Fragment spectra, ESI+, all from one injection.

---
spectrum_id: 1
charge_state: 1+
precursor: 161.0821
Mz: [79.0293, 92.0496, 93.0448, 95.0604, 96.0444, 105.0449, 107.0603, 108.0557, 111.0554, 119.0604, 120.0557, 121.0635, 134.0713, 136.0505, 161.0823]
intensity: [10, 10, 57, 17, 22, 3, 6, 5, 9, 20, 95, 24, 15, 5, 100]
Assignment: Composition C8H9N4+; not identified further. Elutes at 0.4 min.
Annotated peaks: 161.0823 precursor; 134.0713 C7H8N3+ (loss of HCN); 121.0635 C6H7N3+•; 120.0557 C6H6N3+ (loss of C2H3N); 119.0604 C7H7N2+ (loss of CH2N2); 108.0557 C5H6N3+ (loss of C3H3N); 107.0603 C6H7N2+ (loss of C2H2N2); 95.0604 C5H7N2+ (loss of C3H2N2); 93.0448 C5H5N2+ (loss of C3H4N2); 92.0496 C6H6N+ (loss of C2H3N3); 79.0293 C4H3N2+ (loss of C4H6N2)

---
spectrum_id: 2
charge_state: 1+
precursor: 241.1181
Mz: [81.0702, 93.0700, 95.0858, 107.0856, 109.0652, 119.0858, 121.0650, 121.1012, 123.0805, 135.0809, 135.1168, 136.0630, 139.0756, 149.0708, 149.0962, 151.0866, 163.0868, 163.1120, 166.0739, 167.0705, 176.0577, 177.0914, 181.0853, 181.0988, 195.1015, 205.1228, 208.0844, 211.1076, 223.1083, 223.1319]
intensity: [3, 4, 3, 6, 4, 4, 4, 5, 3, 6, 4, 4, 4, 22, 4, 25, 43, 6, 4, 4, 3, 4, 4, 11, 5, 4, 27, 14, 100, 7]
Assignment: C11H17N2O4+; most likely C11H16N2O4 as [M+H]+. No structure assigned. Elutes at 0.5 min.
Annotated peaks: 223.1083 C11H15N2O3+ (loss of H2O); 211.1076 C10H15N2O3+ (loss of CH2O); 208.0844 C10H12N2O3+•; 181.0853 C10H13O3+ (loss of CH4N2O); 163.0868 C9H11N2O+ (loss of C2H6O3); 151.0866 C8H11N2O+ (loss of C3H6O3); 149.0962 C10H13O+ (loss of CH4N2O3); 149.0708 C8H9N2O+ (loss of C3H8O3); 135.1168 C10H15+; 135.0809 C9H11O+; 121.1012 C9H13+; 119.0858 C9H11+; 107.0856 C8H11+

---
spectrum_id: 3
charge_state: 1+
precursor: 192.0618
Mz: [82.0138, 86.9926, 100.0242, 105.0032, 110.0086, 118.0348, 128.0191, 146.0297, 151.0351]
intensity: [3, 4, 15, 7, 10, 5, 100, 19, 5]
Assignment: Unassigned. Elutes at 0.6 min.

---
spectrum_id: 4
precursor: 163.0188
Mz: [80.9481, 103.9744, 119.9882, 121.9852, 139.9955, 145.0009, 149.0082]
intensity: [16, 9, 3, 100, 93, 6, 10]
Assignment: Unassigned. Elutes at 0.6 min.

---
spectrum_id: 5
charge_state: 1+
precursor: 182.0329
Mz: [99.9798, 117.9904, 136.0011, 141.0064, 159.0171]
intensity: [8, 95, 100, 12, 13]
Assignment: Not annotated. Elutes at 0.6 min.

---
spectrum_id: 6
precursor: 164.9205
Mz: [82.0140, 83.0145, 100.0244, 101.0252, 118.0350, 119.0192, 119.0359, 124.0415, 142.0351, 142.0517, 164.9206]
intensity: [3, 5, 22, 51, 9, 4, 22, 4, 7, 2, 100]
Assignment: No confident match or formula. Elutes at 0.7 min.

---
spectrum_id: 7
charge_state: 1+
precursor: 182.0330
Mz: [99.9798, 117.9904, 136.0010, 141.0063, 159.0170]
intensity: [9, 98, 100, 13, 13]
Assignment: No confident match or formula. Elutes at 0.7 min.

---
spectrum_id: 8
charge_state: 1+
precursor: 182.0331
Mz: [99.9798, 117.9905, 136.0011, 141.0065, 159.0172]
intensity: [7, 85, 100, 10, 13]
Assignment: Unassigned. Elutes at 0.8 min.

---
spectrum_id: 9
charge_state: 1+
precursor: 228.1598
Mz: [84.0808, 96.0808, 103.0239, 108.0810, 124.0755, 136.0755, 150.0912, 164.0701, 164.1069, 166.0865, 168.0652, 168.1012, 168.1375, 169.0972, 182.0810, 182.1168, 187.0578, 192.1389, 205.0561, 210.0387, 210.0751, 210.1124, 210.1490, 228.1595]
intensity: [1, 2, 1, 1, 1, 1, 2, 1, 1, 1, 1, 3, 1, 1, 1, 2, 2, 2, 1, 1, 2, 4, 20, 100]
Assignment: Composition C12H22NO3+; not identified further. Elutes at 1.0 min.
Annotated peaks: 228.1595 precursor; 210.1490 C12H20NO2+ (loss of H2O); 192.1389 C12H18NO+ (loss of 2 H2O); 182.1168 C10H16NO2+ (loss of C2H6O); 168.1012 C9H14NO2+ (loss of C3H8O); 164.1069 C10H14NO+ (loss of C2H8O2); 150.0912 C9H12NO+ (loss of C3H10O2); 108.0810 C7H10N+; 96.0808 C6H10N+

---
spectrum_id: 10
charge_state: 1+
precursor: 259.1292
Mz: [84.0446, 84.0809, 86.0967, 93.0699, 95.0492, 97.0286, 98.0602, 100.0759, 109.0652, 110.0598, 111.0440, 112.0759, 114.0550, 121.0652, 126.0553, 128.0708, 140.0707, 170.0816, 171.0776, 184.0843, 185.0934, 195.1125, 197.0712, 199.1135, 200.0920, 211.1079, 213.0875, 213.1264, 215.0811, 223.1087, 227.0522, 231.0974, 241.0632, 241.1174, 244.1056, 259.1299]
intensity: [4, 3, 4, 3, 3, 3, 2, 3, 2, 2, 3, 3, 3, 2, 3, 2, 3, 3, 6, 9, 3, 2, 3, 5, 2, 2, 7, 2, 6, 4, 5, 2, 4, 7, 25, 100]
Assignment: C11H19N2O5+; most likely C11H18N2O5 as [M+H]+. No structure assigned. Elutes at 1.0 min.
Annotated peaks: 259.1299 precursor; 244.1056 C10H16N2O5+•; 231.0974 C9H15N2O5+ (loss of C2H4); 223.1087 C11H15N2O3+ (loss of 2 H2O); 213.0875 C9H13N2O4+ (loss of C2H6O); 211.1079 C10H15N2O3+ (loss of CH4O2); 200.0920 C9H14NO4+ (loss of C2H5NO); 195.1125 C10H15N2O2+ (loss of CH2O2 + H2O); 184.0843 C8H12N2O3+•; 170.0816 C8H12NO3+ (loss of C3H7NO2); 140.0707 C7H10NO2+; 128.0708 C6H10NO2+; 126.0553 C6H8NO2+; 121.0652 C8H9O+; 114.0550 C5H8NO2+; 112.0759 C6H10NO+; 111.0440 C6H7O2+; 110.0598 C6H8NO+; 109.0652 C7H9O+; 100.0759 C5H10NO+; 98.0602 C5H8NO+; 97.0286 C5H5O2+; 95.0492 C6H7O+; 93.0699 C7H9+; 86.0967 C5H12N+; 84.0809 C5H10N+; 84.0446 C4H6NO+

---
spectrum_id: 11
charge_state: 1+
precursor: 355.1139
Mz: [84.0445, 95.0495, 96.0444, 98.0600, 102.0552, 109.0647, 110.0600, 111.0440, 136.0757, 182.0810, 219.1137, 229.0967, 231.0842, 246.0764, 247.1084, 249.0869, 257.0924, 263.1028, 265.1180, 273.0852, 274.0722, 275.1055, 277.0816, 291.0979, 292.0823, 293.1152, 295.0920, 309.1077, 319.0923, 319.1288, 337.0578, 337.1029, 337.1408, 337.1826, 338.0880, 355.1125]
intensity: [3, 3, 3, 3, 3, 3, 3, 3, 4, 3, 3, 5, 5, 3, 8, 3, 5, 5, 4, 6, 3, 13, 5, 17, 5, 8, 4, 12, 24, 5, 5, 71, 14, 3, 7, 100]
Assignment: C15H19N2O8+; most likely C15H18N2O8 as [M+H]+. No structure assigned. Elutes at 1.0 min.
Annotated peaks: 355.1125 precursor; 338.0880 C15H16NO8+ (loss of NH3); 337.1029 C15H17N2O7+ (loss of H2O); 319.0923 C15H15N2O6+ (loss of 2 H2O); 309.1077 C14H17N2O6+ (loss of CH2O2); 295.0920 C13H15N2O6+ (loss of C2H4O2); 292.0823 C14H14NO6+ (loss of CH5NO2); 291.0979 C14H15N2O5+ (loss of CH2O2 + H2O); 277.0816 C13H13N2O5+ (loss of C2H6O3); 265.1180 C13H17N2O4+ (loss of C2H2O4); 263.1028 C13H15N2O4+ (loss of C2H4O4); 257.0924 C14H13N2O3+ (loss of CH6O5); 249.0869 C12H13N2O4+; 247.1084 C13H15N2O3+; 229.0967 C13H13N2O2+; 219.1137 C12H15N2O2+; 136.0757 C8H10NO+; 111.0440 C6H7O2+; 102.0552 C4H8NO2+; 96.0444 C5H6NO+; 95.0495 C6H7O+

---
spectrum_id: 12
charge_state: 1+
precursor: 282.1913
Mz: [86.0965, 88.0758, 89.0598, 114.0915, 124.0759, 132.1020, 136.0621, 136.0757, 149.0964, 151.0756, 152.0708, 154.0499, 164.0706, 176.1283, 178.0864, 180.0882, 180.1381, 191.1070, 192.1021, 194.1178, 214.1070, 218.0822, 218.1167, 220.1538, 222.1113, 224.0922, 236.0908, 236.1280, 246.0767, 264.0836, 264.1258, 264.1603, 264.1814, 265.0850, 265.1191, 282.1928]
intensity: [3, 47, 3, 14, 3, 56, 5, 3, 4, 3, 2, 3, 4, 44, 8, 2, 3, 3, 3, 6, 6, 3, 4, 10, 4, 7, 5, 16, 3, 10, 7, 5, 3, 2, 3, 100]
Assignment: C12H28NO6+; most likely C12H27NO6 as [M+H]+. No structure assigned. Elutes at 1.1 min.
Annotated peaks: 282.1928 precursor; 264.1814 C12H26NO5+ (loss of H2O); 220.1538 C10H22NO4+ (loss of C2H6O2); 194.1178 C11H16NO2+ (loss of CH12O4); 180.1381 C11H18NO+; 176.1283 C8H18NO3+; 152.0708 C8H10NO2+; 151.0756 C9H11O2+; 149.0964 C10H13O+; 136.0757 C8H10NO+; 132.1020 C6H14NO2+; 124.0759 C7H10NO+; 114.0915 C6H12NO+; 89.0598 C4H9O2+; 88.0758 C4H10NO+; 86.0965 C5H12N+

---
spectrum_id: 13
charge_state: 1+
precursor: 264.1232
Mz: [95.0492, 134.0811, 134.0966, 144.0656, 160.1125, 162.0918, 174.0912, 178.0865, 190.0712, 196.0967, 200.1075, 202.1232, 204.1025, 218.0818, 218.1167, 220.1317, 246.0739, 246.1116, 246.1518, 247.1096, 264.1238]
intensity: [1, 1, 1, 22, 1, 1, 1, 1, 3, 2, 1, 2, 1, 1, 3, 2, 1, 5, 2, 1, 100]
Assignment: C14H18NO4+; most likely C14H17NO4 as [M+H]+. No structure assigned. Elutes at 1.3 min.
Chance of each structure for C14H17NO4 [M+H]+: 2-morpholin-4-yl-4-oxo-4-phenylbutanoic acid, O=C(CC(C(=O)O)N1CCOCC1)c1ccccc1, p=0.31; not listed, p=0.69
Annotated peaks: 264.1238 precursor; 218.0818 C12H12NO3+ (loss of C2H6O); 204.1025 C12H14NO2+ (loss of C2H4O2); 202.1232 C13H16NO+ (loss of CH2O3); 196.0967 C10H14NO3+ (loss of C4H4O); 178.0865 C10H12NO2+ (loss of C4H6O2); 174.0912 C11H12NO+ (loss of C3H6O3); 160.1125 C11H14N+; 144.0656 C6H10NO3+; 95.0492 C6H7O+

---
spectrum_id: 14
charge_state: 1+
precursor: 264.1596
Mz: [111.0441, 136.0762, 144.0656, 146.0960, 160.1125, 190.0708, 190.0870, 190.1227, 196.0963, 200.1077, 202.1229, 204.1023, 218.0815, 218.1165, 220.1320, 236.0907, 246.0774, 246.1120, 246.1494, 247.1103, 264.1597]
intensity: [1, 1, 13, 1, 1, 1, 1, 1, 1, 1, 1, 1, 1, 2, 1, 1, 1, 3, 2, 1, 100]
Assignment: Composition C15H22NO3+; not identified further. Elutes at 1.4 min.
Annotated peaks: 264.1597 precursor; 246.1494 C15H20NO2+ (loss of H2O); 204.1023 C12H14NO2+ (loss of C3H8O); 202.1229 C13H16NO+ (loss of C2H6O2); 200.1077 C13H14NO+ (loss of C2H8O2); 196.0963 C10H14NO3+ (loss of C5H8); 190.1227 C12H16NO+ (loss of C3H6O2); 190.0870 C11H12NO2+ (loss of C4H10O); 160.1125 C11H14N+; 146.0960 C10H12N+; 144.0656 C6H10NO3+; 136.0762 C8H10NO+; 111.0441 C6H7O2+

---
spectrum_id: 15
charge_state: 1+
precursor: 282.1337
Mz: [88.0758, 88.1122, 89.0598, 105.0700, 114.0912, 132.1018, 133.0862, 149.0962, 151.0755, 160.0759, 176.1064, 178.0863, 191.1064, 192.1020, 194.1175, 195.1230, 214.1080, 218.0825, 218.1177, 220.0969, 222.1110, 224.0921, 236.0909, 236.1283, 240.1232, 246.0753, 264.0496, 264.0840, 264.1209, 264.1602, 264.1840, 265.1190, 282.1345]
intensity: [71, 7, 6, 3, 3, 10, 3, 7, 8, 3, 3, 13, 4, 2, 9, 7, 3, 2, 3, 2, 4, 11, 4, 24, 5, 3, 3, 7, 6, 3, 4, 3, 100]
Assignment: C14H20NO5+; most likely C14H19NO5 as [M+H]+. No structure assigned. Elutes at 1.4 min.
Annotated peaks: 282.1345 precursor; 240.1232 C12H18NO4+ (loss of C2H2O); 236.1283 C13H18NO3+ (loss of CH2O2); 236.0909 C12H14NO4+ (loss of C2H6O); 224.0921 C11H14NO4+ (loss of C3H6O); 218.1177 C13H16NO2+ (loss of CH2O2 + H2O); 214.1080 C10H16NO4+ (loss of C4H4O); 194.1175 C11H16NO2+ (loss of C3H4O3); 191.1064 C12H15O2+ (loss of C2H5NO3); 178.0863 C10H12NO2+; 176.1064 C11H14NO+; 160.0759 C10H10NO+; 151.0755 C9H11O2+; 149.0962 C10H13O+; 132.1018 C6H14NO2+; 114.0912 C6H12NO+; 89.0598 C4H9O2+; 88.1122 C5H14N+; 88.0758 C4H10NO+

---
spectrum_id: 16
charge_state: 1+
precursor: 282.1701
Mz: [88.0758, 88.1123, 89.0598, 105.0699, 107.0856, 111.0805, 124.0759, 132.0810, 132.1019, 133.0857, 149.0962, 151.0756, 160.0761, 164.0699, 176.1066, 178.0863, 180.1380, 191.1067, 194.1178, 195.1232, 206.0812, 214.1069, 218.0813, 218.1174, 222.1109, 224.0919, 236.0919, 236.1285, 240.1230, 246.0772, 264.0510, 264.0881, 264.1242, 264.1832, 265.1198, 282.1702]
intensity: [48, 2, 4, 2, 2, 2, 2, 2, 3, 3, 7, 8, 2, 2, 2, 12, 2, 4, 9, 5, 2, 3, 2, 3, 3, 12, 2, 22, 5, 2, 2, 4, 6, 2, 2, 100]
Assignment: C15H24NO4+; most likely C15H23NO4 as [M+H]+. No structure assigned. Elutes at 1.5 min.
Annotated peaks: 282.1702 precursor; 240.1230 C12H18NO4+ (loss of C3H6); 236.1285 C13H18NO3+ (loss of C2H6O); 224.0919 C11H14NO4+ (loss of C4H10); 218.1174 C13H16NO2+ (loss of C2H8O2); 214.1069 C10H16NO4+ (loss of C5H8); 194.1178 C11H16NO2+ (loss of C4H8O2); 191.1067 C12H15O2+ (loss of C3H9NO2); 178.0863 C10H12NO2+; 176.1066 C11H14NO+; 151.0756 C9H11O2+; 149.0962 C10H13O+; 132.1019 C6H14NO2+; 132.0810 C9H10N+; 105.0699 C8H9+; 88.0758 C4H10NO+

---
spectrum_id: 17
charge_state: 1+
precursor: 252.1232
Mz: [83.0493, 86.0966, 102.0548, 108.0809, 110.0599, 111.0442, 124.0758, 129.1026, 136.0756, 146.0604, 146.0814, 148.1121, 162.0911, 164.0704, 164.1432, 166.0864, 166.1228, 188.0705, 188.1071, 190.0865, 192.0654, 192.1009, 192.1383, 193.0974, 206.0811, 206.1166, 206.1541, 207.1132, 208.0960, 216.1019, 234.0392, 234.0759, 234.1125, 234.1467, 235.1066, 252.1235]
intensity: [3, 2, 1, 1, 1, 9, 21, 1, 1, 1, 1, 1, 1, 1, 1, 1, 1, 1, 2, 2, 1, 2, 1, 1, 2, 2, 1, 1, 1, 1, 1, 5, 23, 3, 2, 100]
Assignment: Composition C13H18NO4+; not identified further. Elutes at 1.6 min.
Annotated peaks: 252.1235 precursor; 234.1125 C13H16NO3+ (loss of H2O); 216.1019 C13H14NO2+ (loss of 2 H2O); 206.0811 C11H12NO3+ (loss of C2H6O); 192.0654 C10H10NO3+ (loss of C3H8O); 190.0865 C11H12NO2+ (loss of C2H6O2); 188.1071 C12H14NO+ (loss of CH2O2 + H2O); 188.0705 C11H10NO2+ (loss of C2H8O2); 166.1228 C10H16NO+ (loss of C3H2O3); 164.1432 C11H18N+ (loss of C2O4); 164.0704 C9H10NO2+ (loss of C4H8O2); 162.0911 C10H12NO+ (loss of C3H6O3); 146.0814 C6H12NO3+; 146.0604 C9H8NO+; 136.0756 C8H10NO+; 124.0758 C7H10NO+; 111.0442 C6H7O2+; 110.0599 C6H8NO+; 108.0809 C7H10N+; 102.0548 C4H8NO2+; 86.0966 C5H12N+; 83.0493 C5H7O+

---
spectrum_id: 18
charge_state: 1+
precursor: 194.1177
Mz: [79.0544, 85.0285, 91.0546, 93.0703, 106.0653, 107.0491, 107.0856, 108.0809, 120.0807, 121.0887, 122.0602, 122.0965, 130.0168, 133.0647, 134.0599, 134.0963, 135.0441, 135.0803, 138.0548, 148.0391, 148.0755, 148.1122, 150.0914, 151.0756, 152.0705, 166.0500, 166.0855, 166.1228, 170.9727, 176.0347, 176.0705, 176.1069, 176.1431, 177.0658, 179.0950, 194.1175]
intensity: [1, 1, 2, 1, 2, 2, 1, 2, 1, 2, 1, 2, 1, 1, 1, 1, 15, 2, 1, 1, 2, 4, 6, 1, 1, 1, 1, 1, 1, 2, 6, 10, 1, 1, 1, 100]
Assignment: Composition C11H16NO2+; not identified further. May be an in-source fragment. Elutes at 1.6 min.
Annotated peaks: 194.1175 precursor; 176.1069 C11H14NO+ (loss of H2O); 166.1228 C10H16NO+ (loss of CO); 166.0855 C9H12NO2+ (loss of C2H4); 152.0705 C8H10NO2+ (loss of C3H6); 151.0756 C9H11O2+ (loss of C2H5N); 150.0914 C9H12NO+ (loss of C2H4O); 148.1122 C10H14N+ (loss of CH2O2); 148.0755 C9H10NO+ (loss of C2H6O); 138.0548 C7H8NO2+ (loss of C4H8); 135.0803 C9H11O+ (loss of C2H5NO); 135.0441 C8H7O2+ (loss of C3H9N); 134.0963 C9H12N+ (loss of C2H4O2); 134.0599 C8H8NO+ (loss of C3H8O); 133.0647 C9H9O+ (loss of C2H7NO); 122.0965 C8H12N+ (loss of C3H4O2); 122.0602 C7H8NO+ (loss of C4H8O); 121.0887 C8H11N+•; 120.0807 C8H10N+ (loss of C3H6O2); 108.0809 C7H10N+ (loss of C4H6O2); 107.0856 C8H11+ (loss of C3H5NO2); 107.0491 C7H7O+ (loss of C4H9NO); 106.0653 C7H8N+ (loss of C4H8O2); 93.0703 C7H9+; 91.0546 C7H7+; 85.0285 C4H5O2+; 79.0544 C6H7+

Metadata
Source given for the study: environmental samples
Instrument: Q Exactive
Material: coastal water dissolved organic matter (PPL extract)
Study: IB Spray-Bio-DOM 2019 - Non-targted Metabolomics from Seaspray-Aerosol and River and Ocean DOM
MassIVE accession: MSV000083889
